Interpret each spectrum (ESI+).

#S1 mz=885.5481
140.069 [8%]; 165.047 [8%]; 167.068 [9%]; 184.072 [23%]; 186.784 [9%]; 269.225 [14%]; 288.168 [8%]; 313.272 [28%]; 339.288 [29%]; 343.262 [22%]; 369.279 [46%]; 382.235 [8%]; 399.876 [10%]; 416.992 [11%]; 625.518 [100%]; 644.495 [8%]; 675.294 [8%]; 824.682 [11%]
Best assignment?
Likely formula C47H81O13P ([M+H]+, ion C47H82O13P+). Observed at 45.1 min.
Annotated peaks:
184.072 C9H12O4+•
269.225 C20H29+
313.272 C19H37O3+
339.288 C21H39O3+
343.262 C23H35O2+
369.279 C25H37O2+

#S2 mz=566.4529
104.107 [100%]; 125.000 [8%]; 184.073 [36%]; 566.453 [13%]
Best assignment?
Composition C30H65NO6P+; not identified further. Likely class: Glycerophospholipids. Observed at 41.0 min.
Annotated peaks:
104.107 C5H14NO+
125.000 C2H6O4P+
184.073 C5H15NO4P+
566.453 C30H65NO6P+ (precursor)

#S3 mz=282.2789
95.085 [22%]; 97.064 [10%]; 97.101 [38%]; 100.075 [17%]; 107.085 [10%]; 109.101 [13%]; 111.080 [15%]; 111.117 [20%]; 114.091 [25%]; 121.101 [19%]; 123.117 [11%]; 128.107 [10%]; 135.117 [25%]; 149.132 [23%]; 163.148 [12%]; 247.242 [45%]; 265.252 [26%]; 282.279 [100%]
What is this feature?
C18H35NO, [M+H]+: FA 18:1 amide or an isomer (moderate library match). Observed at 38.7 min.
Annotated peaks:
95.085 C7H11+ (C11H25NO lost)
97.064 C6H9O+ (C12H27N lost)
97.101 C7H13+ (C11H23NO lost)
100.075 C5H10NO+ (C13H26 lost)
107.085 C8H11+ (C10H25NO lost)
109.101 C8H13+ (C10H23NO lost)
111.080 C7H11O+ (C11H25N lost)
111.117 C8H15+ (C10H21NO lost)
114.091 C6H12NO+ (C12H24 lost)
121.101 C9H13+ (C9H23NO lost)
123.117 C9H15+ (C9H21NO lost)
128.107 C7H14NO+ (C11H22 lost)
135.117 C10H15+ (C8H21NO lost)
149.132 C11H17+ (C7H19NO lost)
247.242 C18H31+ (H2O + NH3 lost)
265.252 C18H33O+ (NH3 lost)
282.279 C18H36NO+ (precursor)

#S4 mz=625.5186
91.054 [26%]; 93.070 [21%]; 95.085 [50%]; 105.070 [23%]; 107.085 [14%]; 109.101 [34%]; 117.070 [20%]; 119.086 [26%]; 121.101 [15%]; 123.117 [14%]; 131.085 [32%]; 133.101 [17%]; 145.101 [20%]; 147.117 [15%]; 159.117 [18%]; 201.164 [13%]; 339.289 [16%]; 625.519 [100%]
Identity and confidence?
Likely formula C41H70O5 ([M+H-H2O]+, ion C41H69O4+). Observed at 44.8 min.
Annotated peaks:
91.054 C7H7+
93.070 C7H9+
95.085 C7H11+
105.070 C8H9+
107.085 C8H11+
109.101 C8H13+
117.070 C9H9+
119.086 C9H11+
121.101 C9H13+
123.117 C9H15+
131.085 C10H11+
133.101 C10H13+
145.101 C11H13+
147.117 C11H15+
159.117 C12H15+
201.164 C15H21+
339.289 C21H39O3+
625.519 C41H69O4+ (precursor)

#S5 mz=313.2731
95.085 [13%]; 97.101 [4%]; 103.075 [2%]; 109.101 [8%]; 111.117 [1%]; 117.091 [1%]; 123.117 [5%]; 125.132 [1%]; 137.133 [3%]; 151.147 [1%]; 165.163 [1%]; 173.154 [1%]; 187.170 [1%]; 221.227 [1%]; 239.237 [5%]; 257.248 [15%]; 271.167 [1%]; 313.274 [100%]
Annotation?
Composition C19H37O3+; not identified further. Observed at 46.8 min.
Annotated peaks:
95.085 C7H11+
97.101 C7H13+
103.075 C5H11O2+
109.101 C8H13+
111.117 C8H15+
117.091 C6H13O2+ (C13H24O lost)
123.117 C9H15+ (C10H22O3 lost)
125.132 C9H17+ (C10H20O3 lost)
137.133 C10H17+ (C9H20O3 lost)
173.154 C10H21O2+ (C9H16O lost)
221.227 C16H29+ (C3H8O3 lost)
239.237 C16H31O+ (C3H6O2 lost)
257.248 C16H33O2+ (C3H4O lost)
313.274 C19H37O3+ (precursor)

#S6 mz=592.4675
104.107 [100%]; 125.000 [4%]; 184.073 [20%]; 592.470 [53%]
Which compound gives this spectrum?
Lipid LPC O-24:1 (C32H66NO6P, [M+H]+); chains and positions are not fixed. Observed at 40.9 min.
Annotated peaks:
104.107 C5H14NO+
184.073 C5H15NO4P+
592.470 C32H67NO6P+ (precursor)

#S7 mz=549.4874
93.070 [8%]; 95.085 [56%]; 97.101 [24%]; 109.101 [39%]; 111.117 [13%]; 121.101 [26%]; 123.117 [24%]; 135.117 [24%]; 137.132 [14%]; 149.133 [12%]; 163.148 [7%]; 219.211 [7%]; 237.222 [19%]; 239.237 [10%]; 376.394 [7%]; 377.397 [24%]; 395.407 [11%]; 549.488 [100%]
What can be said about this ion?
Likely formula C35H66O5 ([M+H-H2O]+, ion C35H65O4+). Observed at 42.1 min.
Annotated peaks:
93.070 C7H9+
95.085 C7H11+
97.101 C7H13+
109.101 C8H13+
111.117 C8H15+
121.101 C9H13+
123.117 C9H15+
135.117 C10H15+
137.132 C10H17+
149.133 C11H17+
163.148 C12H19+
219.211 C16H27+
237.222 C16H29O+
239.237 C16H31O+
549.488 C35H65O4+ (precursor)

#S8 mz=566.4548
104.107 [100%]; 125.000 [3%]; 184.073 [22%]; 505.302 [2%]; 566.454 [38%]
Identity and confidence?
Composition C30H65NO6P+; not identified further. Observed at 42.0 min.
Annotated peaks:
104.107 C5H14NO+
184.073 C5H15NO4P+
566.454 C30H65NO6P+ (precursor)

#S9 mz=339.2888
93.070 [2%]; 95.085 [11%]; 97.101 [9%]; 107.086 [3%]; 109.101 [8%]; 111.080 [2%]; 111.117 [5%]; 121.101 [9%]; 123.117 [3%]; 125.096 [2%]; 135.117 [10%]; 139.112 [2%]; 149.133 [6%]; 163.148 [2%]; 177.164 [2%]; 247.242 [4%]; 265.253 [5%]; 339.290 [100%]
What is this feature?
Composition C21H39O3+; not identified further. Observed at 47.5 min.
Annotated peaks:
93.070 C7H9+
95.085 C7H11+
97.101 C7H13+
107.086 C8H11+
109.101 C8H13+
111.080 C7H11O+
111.117 C8H15+
121.101 C9H13+
123.117 C9H15+
125.096 C8H13O+
135.117 C10H15+
139.112 C9H15O+
149.133 C11H17+ (C10H22O3 lost)
163.148 C12H19+ (C9H20O3 lost)
177.164 C13H21+ (C8H18O3 lost)
247.242 C18H31+ (C3H8O3 lost)
265.253 C18H33O+ (C3H6O2 lost)
339.290 C21H39O3+ (precursor)

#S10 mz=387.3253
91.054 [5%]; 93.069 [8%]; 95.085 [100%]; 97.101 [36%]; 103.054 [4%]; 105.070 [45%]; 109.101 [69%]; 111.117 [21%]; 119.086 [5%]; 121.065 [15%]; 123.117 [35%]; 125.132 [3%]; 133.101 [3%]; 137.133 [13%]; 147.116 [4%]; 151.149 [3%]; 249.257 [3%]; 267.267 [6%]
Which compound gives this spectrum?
Composition C26H43O2+; not identified further. Observed at 43.8 min.
Annotated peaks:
91.054 C7H7+
93.069 C7H9+
95.085 C7H11+
97.101 C7H13+
105.070 C8H9+
109.101 C8H13+
111.117 C8H15+
119.086 C9H11+
121.065 C8H9O+
123.117 C9H15+
137.133 C10H17+
267.267 C18H35O+ (C8H8O lost)
Chance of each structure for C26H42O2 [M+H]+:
2-phenylethenyl octadecanoate, CCCCCCCCCCCCCCCCCC(=O)OC=Cc1ccccc1, p=0.39
1-Phenyl-1,3-eicosanedione, CCCCCCCCCCCCCCCCCC(=O)CC(=O)c1ccccc1, p=0.13
(4-ethenylphenyl) octadecanoate, C=Cc1ccc(OC(=O)CCCCCCCCCCCCCCCCC)cc1, p=0.07
other, p=0.41

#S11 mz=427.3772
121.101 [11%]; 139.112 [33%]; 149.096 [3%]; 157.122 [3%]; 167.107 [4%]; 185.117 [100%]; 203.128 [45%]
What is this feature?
Likely formula C26H50O4 ([M+H]+, ion C26H51O4+). Observed at 47.6 min.
Annotated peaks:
121.101 C9H13+
139.112 C9H15O+
185.117 C10H17O3+
203.128 C10H19O4+
Chance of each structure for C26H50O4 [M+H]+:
bis (2ethylhexyl) sebacate, CCCCC(CC)COC(=O)CCCCCCCCC(=O)OCC(CC)CCCC, p=0.22
Dioctyl sebacate, CCCCCCCCOC(=O)CCCCCCCCC(=O)OCCCCCCCC, p=0.09
other, p=0.69

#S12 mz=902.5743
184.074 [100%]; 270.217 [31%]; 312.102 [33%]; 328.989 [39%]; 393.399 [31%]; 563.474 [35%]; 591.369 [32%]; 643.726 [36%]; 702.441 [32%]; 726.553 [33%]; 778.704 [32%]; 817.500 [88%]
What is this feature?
Composition C47H85NO13P+; not identified further. Another ion of the same compound would help confirm this. Observed at 47.3 min.
Annotated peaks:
184.074 C5H15NO4P+
312.102 C21H14NO2+
328.989 C8H10O12P+
591.369 C33H54NO6P+•
726.553 C41H76NO9+ (C6H9O4P lost)
817.500 C46H74O10P+ (CH11NO3 lost)

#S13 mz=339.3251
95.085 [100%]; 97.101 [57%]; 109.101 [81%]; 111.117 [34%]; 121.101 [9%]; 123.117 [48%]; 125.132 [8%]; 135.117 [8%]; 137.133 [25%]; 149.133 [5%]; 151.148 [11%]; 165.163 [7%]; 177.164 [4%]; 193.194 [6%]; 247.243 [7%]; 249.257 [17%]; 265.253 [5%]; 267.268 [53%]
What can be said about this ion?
Likely formula C22H42O2 ([M+H]+, ion C22H43O2+). Observed at 40.6 min.
Annotated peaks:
95.085 C7H11+
97.101 C7H13+
109.101 C8H13+
111.117 C8H15+
121.101 C9H13+
123.117 C9H15+
125.132 C9H17+
135.117 C10H15+
137.133 C10H17+
149.133 C11H17+ (C11H26O2 lost)
151.148 C11H19+ (C11H24O2 lost)
165.163 C12H21+ (C10H22O2 lost)
177.164 C13H21+ (C9H22O2 lost)
193.194 C14H25+ (C8H18O2 lost)
249.257 C18H33+ (C4H10O2 lost)
265.253 C18H33O+ (C4H10O lost)
267.268 C18H35O+ (C4H8O lost)

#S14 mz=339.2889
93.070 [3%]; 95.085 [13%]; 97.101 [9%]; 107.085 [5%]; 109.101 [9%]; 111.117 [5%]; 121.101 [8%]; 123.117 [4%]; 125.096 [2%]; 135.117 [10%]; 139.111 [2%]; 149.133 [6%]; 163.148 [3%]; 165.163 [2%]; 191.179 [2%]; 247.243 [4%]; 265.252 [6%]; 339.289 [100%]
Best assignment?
Composition C21H39O3+; not identified further. Observed at 43.3 min.
Annotated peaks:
93.070 C7H9+
95.085 C7H11+
97.101 C7H13+
107.085 C8H11+
109.101 C8H13+
111.117 C8H15+
121.101 C9H13+
123.117 C9H15+
125.096 C8H13O+
135.117 C10H15+
139.111 C9H15O+
149.133 C11H17+ (C10H22O3 lost)
163.148 C12H19+ (C9H20O3 lost)
165.163 C12H21+ (C9H18O3 lost)
191.179 C14H23+ (C7H16O3 lost)
247.243 C18H31+ (C3H8O3 lost)
265.252 C18H33O+ (C3H6O2 lost)
339.289 C21H39O3+ (precursor)

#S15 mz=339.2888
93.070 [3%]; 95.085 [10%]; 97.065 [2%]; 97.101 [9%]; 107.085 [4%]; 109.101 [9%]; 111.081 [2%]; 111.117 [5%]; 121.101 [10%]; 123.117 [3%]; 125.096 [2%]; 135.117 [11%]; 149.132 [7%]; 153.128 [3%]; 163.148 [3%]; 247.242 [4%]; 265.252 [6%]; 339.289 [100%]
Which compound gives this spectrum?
Composition C21H39O3+; not identified further. Observed at 42.3 min.
Annotated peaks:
93.070 C7H9+
95.085 C7H11+
97.065 C6H9O+
97.101 C7H13+
107.085 C8H11+
109.101 C8H13+
111.081 C7H11O+
111.117 C8H15+
121.101 C9H13+
123.117 C9H15+
125.096 C8H13O+
135.117 C10H15+
149.132 C11H17+ (C10H22O3 lost)
153.128 C10H17O+ (C11H22O2 lost)
163.148 C12H19+ (C9H20O3 lost)
247.242 C18H31+ (C3H8O3 lost)
265.252 C18H33O+ (C3H6O2 lost)
339.289 C21H39O3+ (precursor)

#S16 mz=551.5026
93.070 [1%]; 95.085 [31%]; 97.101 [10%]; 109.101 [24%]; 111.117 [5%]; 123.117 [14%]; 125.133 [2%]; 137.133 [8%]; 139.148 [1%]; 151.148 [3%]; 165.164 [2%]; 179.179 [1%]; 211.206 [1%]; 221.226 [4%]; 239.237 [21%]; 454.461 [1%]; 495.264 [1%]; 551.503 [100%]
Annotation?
Composition C35H67O4+; not identified further. Observed at 47.8 min.
Annotated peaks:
95.085 C7H11+
97.101 C7H13+
109.101 C8H13+
111.117 C8H15+
123.117 C9H15+
125.133 C9H17+
137.133 C10H17+
151.148 C11H19+
165.164 C12H21+
211.206 C14H27O+
221.226 C16H29+
239.237 C16H31O+
551.503 C35H67O4+ (precursor)

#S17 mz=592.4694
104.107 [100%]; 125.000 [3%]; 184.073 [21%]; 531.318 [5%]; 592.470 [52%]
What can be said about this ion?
Lipid LPC O-24:1 (C32H66NO6P, [M+H]+); chains and positions are not fixed. Observed at 41.9 min.
Annotated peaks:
104.107 C5H14NO+
184.073 C5H15NO4P+
592.470 C32H67NO6P+ (precursor)

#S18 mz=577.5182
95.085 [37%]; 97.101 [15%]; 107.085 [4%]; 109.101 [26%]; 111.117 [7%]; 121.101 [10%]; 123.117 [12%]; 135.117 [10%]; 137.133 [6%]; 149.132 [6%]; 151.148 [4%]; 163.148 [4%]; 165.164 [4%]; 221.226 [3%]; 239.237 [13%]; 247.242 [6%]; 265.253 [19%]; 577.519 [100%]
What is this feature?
Composition C37H69O4+; not identified further. Observed at 48.2 min.
Annotated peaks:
95.085 C7H11+
97.101 C7H13+
107.085 C8H11+
109.101 C8H13+
111.117 C8H15+
121.101 C9H13+
123.117 C9H15+
135.117 C10H15+
137.133 C10H17+
149.132 C11H17+
151.148 C11H19+
163.148 C12H19+
165.164 C12H21+
221.226 C16H29+
239.237 C16H31O+
247.242 C18H31+
265.253 C18H33O+
577.519 C37H69O4+ (precursor)

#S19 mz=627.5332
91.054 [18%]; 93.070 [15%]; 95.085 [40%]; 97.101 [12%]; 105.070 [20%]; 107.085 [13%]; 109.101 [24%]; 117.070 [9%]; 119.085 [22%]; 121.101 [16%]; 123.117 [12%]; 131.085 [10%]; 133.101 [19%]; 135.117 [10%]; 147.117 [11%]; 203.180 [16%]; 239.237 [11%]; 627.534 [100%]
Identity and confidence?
Likely formula C41H72O5 ([M+H-H2O]+, ion C41H71O4+). Likely class: Glycerolipids. Observed at 48.5 min.
Annotated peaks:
91.054 C7H7+
93.070 C7H9+
95.085 C7H11+
97.101 C7H13+
105.070 C8H9+
107.085 C8H11+
109.101 C8H13+
117.070 C9H9+
119.085 C9H11+
121.101 C9H13+
123.117 C9H15+
131.085 C10H11+
133.101 C10H13+
135.117 C10H15+
147.117 C11H15+
203.180 C15H23+
239.237 C16H31O+
627.534 C41H71O4+ (precursor)

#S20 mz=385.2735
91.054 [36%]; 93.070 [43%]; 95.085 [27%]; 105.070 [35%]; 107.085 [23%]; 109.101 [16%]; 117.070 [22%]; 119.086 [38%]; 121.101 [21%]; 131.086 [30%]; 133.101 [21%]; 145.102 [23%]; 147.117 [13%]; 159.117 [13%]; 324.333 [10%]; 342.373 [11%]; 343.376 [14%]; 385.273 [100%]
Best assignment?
Composition C25H37O3+; not identified further. Observed at 41.7 min.
Annotated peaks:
91.054 C7H7+
93.070 C7H9+
95.085 C7H11+
105.070 C8H9+
107.085 C8H11+
109.101 C8H13+
117.070 C9H9+
119.086 C9H11+
121.101 C9H13+
131.086 C10H11+
133.101 C10H13+
145.102 C11H13+
147.117 C11H15+
159.117 C12H15+
385.273 C25H37O3+ (precursor)

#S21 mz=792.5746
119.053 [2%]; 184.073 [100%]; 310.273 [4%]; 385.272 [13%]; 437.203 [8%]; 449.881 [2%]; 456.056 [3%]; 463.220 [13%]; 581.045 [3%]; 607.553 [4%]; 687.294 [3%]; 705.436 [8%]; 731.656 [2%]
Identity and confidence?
Likely formula C42H82NO10P ([M+H]+, ion C42H83NO10P+). Observed at 47.5 min.
Annotated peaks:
184.073 C5H15NO4P+
310.273 C19H36NO2+

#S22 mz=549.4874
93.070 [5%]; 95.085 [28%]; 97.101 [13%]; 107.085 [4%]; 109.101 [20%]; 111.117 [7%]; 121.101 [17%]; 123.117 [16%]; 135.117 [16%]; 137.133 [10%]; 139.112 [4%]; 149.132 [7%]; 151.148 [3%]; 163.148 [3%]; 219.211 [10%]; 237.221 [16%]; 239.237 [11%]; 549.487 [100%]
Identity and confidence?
Likely formula C35H66O5 ([M+H-H2O]+, ion C35H65O4+). Likely class: Glycerolipids. Observed at 43.1 min.
Annotated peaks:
93.070 C7H9+
95.085 C7H11+
97.101 C7H13+
107.085 C8H11+
109.101 C8H13+
111.117 C8H15+
121.101 C9H13+
123.117 C9H15+
135.117 C10H15+
137.133 C10H17+
139.112 C9H15O+
149.132 C11H17+
151.148 C11H19+
163.148 C12H19+
219.211 C16H27+
237.221 C16H29O+
239.237 C16H31O+
549.487 C35H65O4+ (precursor)

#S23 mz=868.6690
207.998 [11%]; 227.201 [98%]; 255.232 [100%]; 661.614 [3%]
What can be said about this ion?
Likely formula C46H90O13 ([M+NH4]+, ion C46H94NO13+). Likely class: Glycerolipids. Observed at 43.0 min.
Annotated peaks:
227.201 C14H27O2+
255.232 C16H31O2+
Chance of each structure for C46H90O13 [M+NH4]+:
CCCCCCCCCCCCCC(=O)OCCOCCOCCOCCOCCOCCOCCOCCOCCOCCOC(=O)CCCCCCCCCCC (in silico), p=0.22
other, p=0.78

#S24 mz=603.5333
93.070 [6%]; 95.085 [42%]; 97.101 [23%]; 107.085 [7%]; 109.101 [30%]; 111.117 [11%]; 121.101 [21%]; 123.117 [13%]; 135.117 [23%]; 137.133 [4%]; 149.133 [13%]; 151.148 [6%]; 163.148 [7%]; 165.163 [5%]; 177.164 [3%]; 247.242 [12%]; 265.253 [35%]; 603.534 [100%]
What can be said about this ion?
Likely formula C39H72O5 ([M+H-H2O]+, ion C39H71O4+). Observed at 48.9 min.
Annotated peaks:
93.070 C7H9+
95.085 C7H11+
97.101 C7H13+
107.085 C8H11+
109.101 C8H13+
111.117 C8H15+
121.101 C9H13+
123.117 C9H15+
135.117 C10H15+
137.133 C10H17+
149.133 C11H17+
151.148 C11H19+
163.148 C12H19+
165.163 C12H21+
177.164 C13H21+
247.242 C18H31+
265.253 C18H33O+
603.534 C39H71O4+ (precursor)

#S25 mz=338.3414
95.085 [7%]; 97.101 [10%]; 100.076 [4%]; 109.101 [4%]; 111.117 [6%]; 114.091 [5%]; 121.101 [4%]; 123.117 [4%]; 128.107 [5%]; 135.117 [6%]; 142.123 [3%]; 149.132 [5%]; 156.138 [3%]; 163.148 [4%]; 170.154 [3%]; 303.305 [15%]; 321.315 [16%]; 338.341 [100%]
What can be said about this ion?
FA 22:1 amide, C22H43NO, [M+H]+ (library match). Double-bond position and branching are not determined. Observed at 39.4 min.
Annotated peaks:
95.085 C7H11+
97.101 C7H13+
100.076 C5H10NO+
109.101 C8H13+
111.117 C8H15+
114.091 C6H12NO+
121.101 C9H13+
123.117 C9H15+
128.107 C7H14NO+
135.117 C10H15+
142.123 C8H16NO+ (C14H28 lost)
149.132 C11H17+ (C11H27NO lost)
156.138 C9H18NO+ (C13H26 lost)
163.148 C12H19+ (C10H25NO lost)
170.154 C10H20NO+ (C12H24 lost)
303.305 C22H39+ (H2O + NH3 lost)
321.315 C22H41O+ (NH3 lost)
338.341 C22H44NO+ (precursor)

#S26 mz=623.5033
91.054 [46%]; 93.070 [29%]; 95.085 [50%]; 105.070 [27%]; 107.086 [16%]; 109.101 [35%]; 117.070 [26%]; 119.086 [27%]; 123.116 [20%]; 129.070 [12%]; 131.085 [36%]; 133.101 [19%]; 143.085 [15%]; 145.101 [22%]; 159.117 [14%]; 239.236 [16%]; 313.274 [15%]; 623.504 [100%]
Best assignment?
Likely formula C41H68O5 ([M+H-H2O]+, ion C41H67O4+). Observed at 42.7 min.
Annotated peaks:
91.054 C7H7+
93.070 C7H9+
95.085 C7H11+
105.070 C8H9+
107.086 C8H11+
109.101 C8H13+
117.070 C9H9+
119.086 C9H11+
123.116 C9H15+
129.070 C10H9+
131.085 C10H11+
133.101 C10H13+
143.085 C11H11+
145.101 C11H13+
159.117 C12H15+
239.236 C16H31O+
313.274 C19H37O3+
623.504 C41H67O4+ (precursor)

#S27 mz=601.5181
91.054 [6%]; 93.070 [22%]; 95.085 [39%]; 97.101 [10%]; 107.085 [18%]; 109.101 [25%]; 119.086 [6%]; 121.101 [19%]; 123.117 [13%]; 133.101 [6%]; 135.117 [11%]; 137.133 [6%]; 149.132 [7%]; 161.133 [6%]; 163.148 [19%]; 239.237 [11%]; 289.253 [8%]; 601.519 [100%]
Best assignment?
Likely formula C39H70O5 ([M+H-H2O]+, ion C39H69O4+). Observed at 46.9 min.
Annotated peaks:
91.054 C7H7+
93.070 C7H9+
95.085 C7H11+
97.101 C7H13+
107.085 C8H11+
109.101 C8H13+
119.086 C9H11+
121.101 C9H13+
123.117 C9H15+
133.101 C10H13+
135.117 C10H15+
137.133 C10H17+
149.132 C11H17+
161.133 C12H17+
163.148 C12H19+
239.237 C16H31O+
289.253 C20H33O+
601.519 C39H69O4+ (precursor)

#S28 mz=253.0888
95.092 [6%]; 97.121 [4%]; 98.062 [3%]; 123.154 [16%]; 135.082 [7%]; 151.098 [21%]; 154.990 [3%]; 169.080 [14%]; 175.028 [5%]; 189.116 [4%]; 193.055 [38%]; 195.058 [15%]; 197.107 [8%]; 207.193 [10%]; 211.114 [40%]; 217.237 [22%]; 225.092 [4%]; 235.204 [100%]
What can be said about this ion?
Unassigned. Observed at 39.8 min.

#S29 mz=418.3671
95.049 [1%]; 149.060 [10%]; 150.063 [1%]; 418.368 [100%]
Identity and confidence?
Composition C27H48NO2+; not identified further. Observed at 43.4 min.
Annotated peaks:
95.049 C6H7O+
149.060 C9H9O2+
418.368 C27H48NO2+ (precursor)

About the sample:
Species: Homo sapiens
Acquired on: LTQ Orbitrap Velos
Study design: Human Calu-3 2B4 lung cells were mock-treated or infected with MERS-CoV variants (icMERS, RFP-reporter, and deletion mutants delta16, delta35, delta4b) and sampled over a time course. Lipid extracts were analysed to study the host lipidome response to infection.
Time: 0 hours
Method: lipidomics, positive mode
Material: Calu-3 2B4 cells
Treatment: MERS-CoV delta4b mutant infection
Dataset: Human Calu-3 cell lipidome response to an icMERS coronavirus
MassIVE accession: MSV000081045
